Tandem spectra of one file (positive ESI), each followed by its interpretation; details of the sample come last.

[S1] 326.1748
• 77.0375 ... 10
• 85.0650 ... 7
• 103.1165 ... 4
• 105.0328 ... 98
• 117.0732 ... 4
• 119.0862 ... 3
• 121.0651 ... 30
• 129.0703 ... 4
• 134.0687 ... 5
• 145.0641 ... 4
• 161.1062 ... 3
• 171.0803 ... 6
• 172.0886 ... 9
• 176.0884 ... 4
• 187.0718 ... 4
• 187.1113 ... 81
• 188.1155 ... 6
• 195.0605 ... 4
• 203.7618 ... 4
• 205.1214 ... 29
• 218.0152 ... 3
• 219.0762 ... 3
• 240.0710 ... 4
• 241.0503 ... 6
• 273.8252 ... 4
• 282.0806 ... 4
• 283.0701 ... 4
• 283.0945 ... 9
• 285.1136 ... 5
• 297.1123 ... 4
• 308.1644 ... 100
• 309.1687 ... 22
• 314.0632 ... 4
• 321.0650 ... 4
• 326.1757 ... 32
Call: C20H24NO3+; most likely C20H23NO3 as [M+H]+. No structure assigned. RT 322 s.
Fragment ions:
- 326.1757: C20H24NO3+ precursor
- 308.1644: C20H22NO2+ loss of H2O
- 205.1214: C13H17O2+
- 187.1113: C13H15O+
- 171.0803: C12H11O+
- 121.0651: C8H9O+
- 105.0328: C7H5O+
- 85.0650: C5H9O+

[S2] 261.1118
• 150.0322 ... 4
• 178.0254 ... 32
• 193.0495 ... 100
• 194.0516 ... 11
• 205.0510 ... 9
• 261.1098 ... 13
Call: C15H17O4+; most likely C15H16O4 as [M+H]+. No structure assigned. RT 332 s.
Fragment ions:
- 261.1098: C15H17O4+ precursor
- 193.0495: C10H9O4+ loss of C5H8
- 178.0254: C9H6O4+•

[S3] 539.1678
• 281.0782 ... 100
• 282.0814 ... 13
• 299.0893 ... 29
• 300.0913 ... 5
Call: The ion is C30H28NaO8+. RT 346 s.
Fragment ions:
- 299.0893: C15H16NaO5+
- 281.0782: C15H14NaO4+

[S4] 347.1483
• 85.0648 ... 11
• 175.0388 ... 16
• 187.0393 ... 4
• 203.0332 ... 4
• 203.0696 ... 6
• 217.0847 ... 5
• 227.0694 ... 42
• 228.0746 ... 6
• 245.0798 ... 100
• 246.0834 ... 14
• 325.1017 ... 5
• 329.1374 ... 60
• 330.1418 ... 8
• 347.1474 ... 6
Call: C19H23O6+; most likely C19H22O6 as [M+H]+. No structure assigned. RT 355 s.
Ranked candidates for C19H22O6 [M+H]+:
- CC(C)CC(=O)OC1C(O)c2c(ccc3ccc(=O)oc23)OC1(C)C (0.47)
- CCC(C)C(=O)OC1C(O)c2c(ccc3ccc(=O)oc23)OC1(C)C (0.08)
- CC(C)CC(=O)OC1c2c(ccc3ccc(=O)oc23)OC(C)(C)C1O (0.03)
- something else (0.42)
Fragment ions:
- 347.1474: C19H23O6+ precursor
- 329.1374: C19H21O5+ loss of H2O
- 245.0798: C14H13O4+
- 227.0694: C14H11O3+
- 217.0847: C13H13O3+
- 203.0696: C12H11O3+
- 175.0388: C10H7O3+
- 85.0648: C5H9O+

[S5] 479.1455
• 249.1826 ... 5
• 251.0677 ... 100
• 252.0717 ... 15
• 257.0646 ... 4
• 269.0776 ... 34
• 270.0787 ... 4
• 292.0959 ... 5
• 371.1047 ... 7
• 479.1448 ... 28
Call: The ion is C28H24NaO6+. RT 358 s.
Fragment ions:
- 479.1448: C28H24NaO6+ precursor
- 269.0776: C14H14NaO4+
- 251.0677: C14H12NaO3+

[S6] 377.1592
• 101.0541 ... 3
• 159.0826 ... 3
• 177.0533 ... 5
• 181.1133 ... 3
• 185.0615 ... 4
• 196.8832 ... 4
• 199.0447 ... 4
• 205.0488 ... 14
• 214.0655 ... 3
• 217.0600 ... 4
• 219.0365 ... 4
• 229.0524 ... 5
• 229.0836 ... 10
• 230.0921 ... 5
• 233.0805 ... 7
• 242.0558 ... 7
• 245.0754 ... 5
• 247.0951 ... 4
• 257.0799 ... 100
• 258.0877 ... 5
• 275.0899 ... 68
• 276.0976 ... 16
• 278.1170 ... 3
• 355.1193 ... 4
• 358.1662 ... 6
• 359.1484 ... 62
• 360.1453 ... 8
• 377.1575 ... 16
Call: C20H25O7+; most likely C20H24O7 as [M+H]+. No structure assigned. Class: Coumarins and derivatives. RT 383 s.
Fragment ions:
- 359.1484: C20H23O6+ loss of H2O
- 275.0899: C15H15O5+
- 257.0799: C15H13O4+
- 233.0805: C13H13O4+
- 205.0488: C11H9O4+

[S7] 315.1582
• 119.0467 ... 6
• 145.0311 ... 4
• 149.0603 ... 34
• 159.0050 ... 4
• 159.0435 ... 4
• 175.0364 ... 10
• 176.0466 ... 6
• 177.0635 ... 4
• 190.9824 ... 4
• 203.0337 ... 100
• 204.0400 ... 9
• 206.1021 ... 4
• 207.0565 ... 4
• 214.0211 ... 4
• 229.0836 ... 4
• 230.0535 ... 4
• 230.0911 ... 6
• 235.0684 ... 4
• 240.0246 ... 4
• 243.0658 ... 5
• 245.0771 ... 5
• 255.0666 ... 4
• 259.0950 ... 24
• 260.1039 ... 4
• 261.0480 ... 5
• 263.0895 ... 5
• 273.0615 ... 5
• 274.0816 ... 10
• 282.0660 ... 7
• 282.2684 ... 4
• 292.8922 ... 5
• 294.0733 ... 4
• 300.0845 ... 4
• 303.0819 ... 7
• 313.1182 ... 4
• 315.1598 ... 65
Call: C19H23O4+; most likely C19H22O4 as [M+H]+. No structure assigned. RT 384 s.
Ranked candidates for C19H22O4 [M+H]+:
- Eriosemation, CC(C)=CCc1c(O)c(CC=C(C)C)c2occc(=O)c2c1O (0.29)
- 6,8-dihydroxy-5,7-bis(3-methylbut-2-enyl)chromen-4-one, CC(C)=CCc1c(O)c(CC=C(C)C)c2c(=O)ccoc2c1O (0.11)
- 6,7-dihydroxy-5,8-bis(3-methylbut-2-enyl)chromen-2-one, CC(C)=CCc1c(O)c(O)c(CC=C(C)C)c2oc(=O)ccc12 (0.07)
- CC1(C)CCc2c(c3c(c4ccc(=O)oc24)OC(C)(C)CC3)O1 (0.06)
- something else (0.47)
Fragment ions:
- 315.1598: C19H23O4+ precursor
- 243.0658: C14H11O4+ loss of C5H12
- 203.0337: C11H7O4+
- 149.0603: C9H9O2+

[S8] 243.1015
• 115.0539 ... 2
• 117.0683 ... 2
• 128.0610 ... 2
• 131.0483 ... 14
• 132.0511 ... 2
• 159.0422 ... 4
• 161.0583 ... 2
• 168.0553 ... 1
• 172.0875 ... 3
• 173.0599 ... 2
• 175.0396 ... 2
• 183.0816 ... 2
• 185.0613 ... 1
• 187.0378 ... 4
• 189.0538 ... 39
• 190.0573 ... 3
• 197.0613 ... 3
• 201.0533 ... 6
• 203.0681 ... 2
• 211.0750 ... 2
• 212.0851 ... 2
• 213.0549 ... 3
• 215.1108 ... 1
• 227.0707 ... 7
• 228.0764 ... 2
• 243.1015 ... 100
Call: The ion is C15H15O3+. RT 385 s.
Fragment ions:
- 243.1015: C15H15O3+ precursor
- 227.0707: C14H11O3+ loss of CH4
- 213.0549: C13H9O3+ loss of C2H6
- 211.0750: C14H11O2+ loss of CH4O
- 189.0538: C11H9O3+ loss of C4H6
- 187.0378: C11H7O3+ loss of C4H8
- 175.0396: C10H7O3+ loss of C5H8
- 173.0599: C11H9O2+ loss of C4H6O
- 131.0483: C9H7O+
- 115.0539: C9H7+

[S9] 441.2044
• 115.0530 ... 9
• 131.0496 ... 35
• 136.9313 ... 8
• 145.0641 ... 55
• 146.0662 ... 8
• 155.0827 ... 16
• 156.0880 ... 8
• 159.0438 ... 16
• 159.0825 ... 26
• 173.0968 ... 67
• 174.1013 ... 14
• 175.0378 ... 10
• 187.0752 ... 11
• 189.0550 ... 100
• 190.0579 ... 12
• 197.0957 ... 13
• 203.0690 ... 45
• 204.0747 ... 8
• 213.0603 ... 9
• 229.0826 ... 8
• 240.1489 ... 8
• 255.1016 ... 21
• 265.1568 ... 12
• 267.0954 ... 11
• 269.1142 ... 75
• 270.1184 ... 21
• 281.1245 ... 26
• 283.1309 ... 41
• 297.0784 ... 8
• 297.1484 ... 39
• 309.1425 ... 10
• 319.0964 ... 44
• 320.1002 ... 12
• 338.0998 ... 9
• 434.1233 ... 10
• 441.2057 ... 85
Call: No annotation. RT 394 s.

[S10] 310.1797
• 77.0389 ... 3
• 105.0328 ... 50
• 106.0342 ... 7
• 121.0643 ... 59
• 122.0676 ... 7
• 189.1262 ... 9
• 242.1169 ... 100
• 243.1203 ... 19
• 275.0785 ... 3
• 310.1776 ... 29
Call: The ion is C20H24NO2+. RT 395 s.
Fragment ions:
- 310.1776: C20H24NO2+ precursor
- 242.1169: C15H16NO2+ loss of C5H8
- 189.1262: C13H17O+
- 121.0643: C8H9O+
- 105.0328: C7H5O+

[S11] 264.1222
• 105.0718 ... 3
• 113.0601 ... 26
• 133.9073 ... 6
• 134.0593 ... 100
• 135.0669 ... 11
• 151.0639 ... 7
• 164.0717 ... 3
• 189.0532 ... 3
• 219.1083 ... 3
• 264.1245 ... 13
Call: C14H18NO4+; most likely C14H17NO4 as [M+H]+. No structure assigned. RT 403 s.
Fragment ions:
- 264.1245: C14H18NO4+ precursor
- 135.0669: C8H9NO+•
- 134.0593: C8H8NO+
- 113.0601: C6H9O2+

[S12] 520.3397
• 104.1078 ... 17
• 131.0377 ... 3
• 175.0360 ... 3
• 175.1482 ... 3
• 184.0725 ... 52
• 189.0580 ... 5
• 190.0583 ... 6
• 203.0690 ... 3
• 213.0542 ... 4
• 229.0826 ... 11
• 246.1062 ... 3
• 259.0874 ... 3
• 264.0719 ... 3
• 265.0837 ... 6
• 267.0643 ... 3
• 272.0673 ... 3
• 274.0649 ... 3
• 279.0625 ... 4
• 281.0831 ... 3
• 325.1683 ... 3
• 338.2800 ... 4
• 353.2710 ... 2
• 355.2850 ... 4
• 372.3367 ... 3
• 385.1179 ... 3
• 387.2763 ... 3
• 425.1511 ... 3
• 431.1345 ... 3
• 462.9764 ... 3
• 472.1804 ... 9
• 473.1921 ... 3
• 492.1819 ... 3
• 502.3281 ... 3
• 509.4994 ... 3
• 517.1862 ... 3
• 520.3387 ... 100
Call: Lipid: LPC 18:2 (C26H50NO7P, [M+H]+). The chain is known only by its carbons and double bonds. RT 420 s.
Fragment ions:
- 520.3387: C26H51NO7P+ precursor
- 502.3281: C26H49NO6P+ loss of H2O
- 355.2850: C21H39O4+
- 338.2800: C17H41NO3P+
- 279.0625: C10H16O7P+
- 272.0673: C11H15NO5P+
- 265.0837: C10H18O6P+
- 229.0826: C7H18O6P+
- 213.0542: C13H9O3+
- 184.0725: C5H15NO4P+
- 175.1482: C13H19+
- 175.0360: C3H12O6P+
- 104.1078: C5H14NO+

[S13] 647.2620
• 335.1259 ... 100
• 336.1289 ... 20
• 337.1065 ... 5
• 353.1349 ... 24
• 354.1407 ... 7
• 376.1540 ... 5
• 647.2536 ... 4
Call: The ion is C38H40NaO8+. RT 423 s.
Fragment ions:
- 647.2536: C38H40NaO8+ precursor
- 353.1349: C19H22NaO5+
- 337.1065: C20H17O5+

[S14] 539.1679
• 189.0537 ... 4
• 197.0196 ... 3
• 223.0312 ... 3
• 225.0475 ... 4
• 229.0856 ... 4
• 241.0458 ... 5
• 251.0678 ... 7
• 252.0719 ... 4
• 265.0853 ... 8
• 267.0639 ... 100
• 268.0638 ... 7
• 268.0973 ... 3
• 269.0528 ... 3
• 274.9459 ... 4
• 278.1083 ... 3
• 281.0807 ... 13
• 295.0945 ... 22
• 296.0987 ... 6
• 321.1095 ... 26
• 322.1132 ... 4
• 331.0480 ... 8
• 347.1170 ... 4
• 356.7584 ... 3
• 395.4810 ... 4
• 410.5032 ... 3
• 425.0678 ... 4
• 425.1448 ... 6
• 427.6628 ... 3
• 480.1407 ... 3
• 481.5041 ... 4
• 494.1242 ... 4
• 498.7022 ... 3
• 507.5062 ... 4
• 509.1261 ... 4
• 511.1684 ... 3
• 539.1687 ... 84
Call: C30H28NaO8+; most likely C30H28O8 as [M+Na]+. No structure assigned. RT 431 s.
Fragment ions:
- 539.1687: C30H28NaO8+ precursor
- 321.1095: C18H18NaO4+
- 295.0945: C16H16NaO4+
- 281.0807: C17H13O4+
- 267.0639: C16H11O4+
- 265.0853: C17H13O3+
- 251.0678: C14H12NaO3+
- 241.0458: C12H10NaO4+
- 229.0856: C14H13O3+

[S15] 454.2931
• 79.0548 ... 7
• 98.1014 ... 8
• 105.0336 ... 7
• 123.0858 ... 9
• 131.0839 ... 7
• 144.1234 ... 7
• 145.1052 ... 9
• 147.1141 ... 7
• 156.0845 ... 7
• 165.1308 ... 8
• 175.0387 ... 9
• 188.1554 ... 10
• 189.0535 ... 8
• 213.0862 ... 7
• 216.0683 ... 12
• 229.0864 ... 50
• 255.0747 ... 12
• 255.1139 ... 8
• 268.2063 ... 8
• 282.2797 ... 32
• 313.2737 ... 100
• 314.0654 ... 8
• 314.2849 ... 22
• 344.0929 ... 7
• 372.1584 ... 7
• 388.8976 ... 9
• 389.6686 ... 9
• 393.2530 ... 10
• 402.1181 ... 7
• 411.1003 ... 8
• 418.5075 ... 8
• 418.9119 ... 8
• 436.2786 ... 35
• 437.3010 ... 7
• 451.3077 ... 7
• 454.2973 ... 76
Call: LPE 16:0, C21H44NO7P, [M+H]+; lysophosphatidylethanolamine by its class-specific fragments. RT 432 s.
Fragment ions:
- 454.2973: C21H45NO7P+ precursor
- 313.2737: C19H37O3+
- 282.2797: C18H36NO+
- 189.0535: C11H9O3+
- 175.0387: C10H7O3+
- 105.0336: C7H5O+
- 79.0548: C6H7+

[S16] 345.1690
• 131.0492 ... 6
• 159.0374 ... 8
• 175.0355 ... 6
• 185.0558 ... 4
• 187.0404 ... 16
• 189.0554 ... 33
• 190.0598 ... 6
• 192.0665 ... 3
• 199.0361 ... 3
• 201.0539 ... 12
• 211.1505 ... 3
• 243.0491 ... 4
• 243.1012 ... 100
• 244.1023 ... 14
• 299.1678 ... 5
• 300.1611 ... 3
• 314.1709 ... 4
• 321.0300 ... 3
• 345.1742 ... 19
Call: C20H25O5+; most likely C20H24O5 as [M+H]+. No structure assigned. RT 434 s.
Fragment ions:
- 243.1012: C15H15O3+
- 201.0539: C12H9O3+
- 189.0554: C11H9O3+
- 131.0492: C9H7O+

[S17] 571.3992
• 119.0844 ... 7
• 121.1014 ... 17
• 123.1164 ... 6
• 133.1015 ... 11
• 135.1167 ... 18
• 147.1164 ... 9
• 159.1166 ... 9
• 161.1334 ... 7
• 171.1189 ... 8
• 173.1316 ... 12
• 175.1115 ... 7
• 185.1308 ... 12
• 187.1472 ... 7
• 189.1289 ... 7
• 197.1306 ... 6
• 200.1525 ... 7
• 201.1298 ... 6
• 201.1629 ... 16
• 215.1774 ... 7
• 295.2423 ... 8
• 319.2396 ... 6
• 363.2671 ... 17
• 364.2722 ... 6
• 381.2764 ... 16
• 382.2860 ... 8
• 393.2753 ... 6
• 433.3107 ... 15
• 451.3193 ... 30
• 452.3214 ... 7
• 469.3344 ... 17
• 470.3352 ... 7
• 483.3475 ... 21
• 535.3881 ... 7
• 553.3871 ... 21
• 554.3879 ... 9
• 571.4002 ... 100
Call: The ion is C35H55O6+. RT 436 s.
Fragment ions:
- 571.4002: C35H55O6+ precursor
- 553.3871: C35H53O5+ loss of H2O
- 483.3475: C31H47O4+ loss of C4H8O2
- 451.3193: C30H43O3+
- 382.2860: C26H38O2+•
- 363.2671: C26H35O+
- 295.2423: C22H31+
- 201.1629: C15H21+
- 187.1472: C14H19+
- 175.1115: C12H15O+
- 173.1316: C13H17+
- 159.1166: C12H15+
- 147.1164: C11H15+
- 135.1167: C10H15+
- 133.1015: C10H13+
- 123.1164: C9H15+
- 121.1014: C9H13+

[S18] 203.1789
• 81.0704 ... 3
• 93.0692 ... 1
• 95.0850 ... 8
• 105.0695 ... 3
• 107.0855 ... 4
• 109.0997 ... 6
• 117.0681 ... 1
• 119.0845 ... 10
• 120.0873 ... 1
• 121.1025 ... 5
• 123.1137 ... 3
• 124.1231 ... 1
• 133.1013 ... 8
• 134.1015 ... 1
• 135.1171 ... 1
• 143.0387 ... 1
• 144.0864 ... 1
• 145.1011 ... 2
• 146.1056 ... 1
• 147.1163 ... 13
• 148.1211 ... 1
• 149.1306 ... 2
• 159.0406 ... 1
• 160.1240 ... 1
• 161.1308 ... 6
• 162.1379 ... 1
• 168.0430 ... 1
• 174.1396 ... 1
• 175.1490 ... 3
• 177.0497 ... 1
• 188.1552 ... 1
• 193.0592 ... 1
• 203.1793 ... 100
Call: The ion is C15H23+. RT 476 s.
Fragment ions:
- 203.1793: C15H23+ precursor
- 147.1163: C11H15+ loss of C4H8
- 145.1011: C11H13+ loss of C4H10
- 135.1171: C10H15+ loss of C5H8
- 133.1013: C10H13+ loss of C5H10
- 119.0845: C9H11+ loss of C6H12
- 107.0855: C8H11+ loss of C7H12
- 105.0695: C8H9+ loss of C7H14
- 95.0850: C7H11+
- 93.0692: C7H9+
- 81.0704: C6H9+

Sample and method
Species: Citrus sinensis
Mass spectrometer: maXis 4G
Preparation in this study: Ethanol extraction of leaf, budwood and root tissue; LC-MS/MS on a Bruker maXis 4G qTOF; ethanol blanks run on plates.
Setting: orchard grove
Disease rating: 1.5
Health: Survivor
Material: Roots
Strain: Parson Brown scion
Genotype: rootstock Sour Orange
Extract: ethanol
Title: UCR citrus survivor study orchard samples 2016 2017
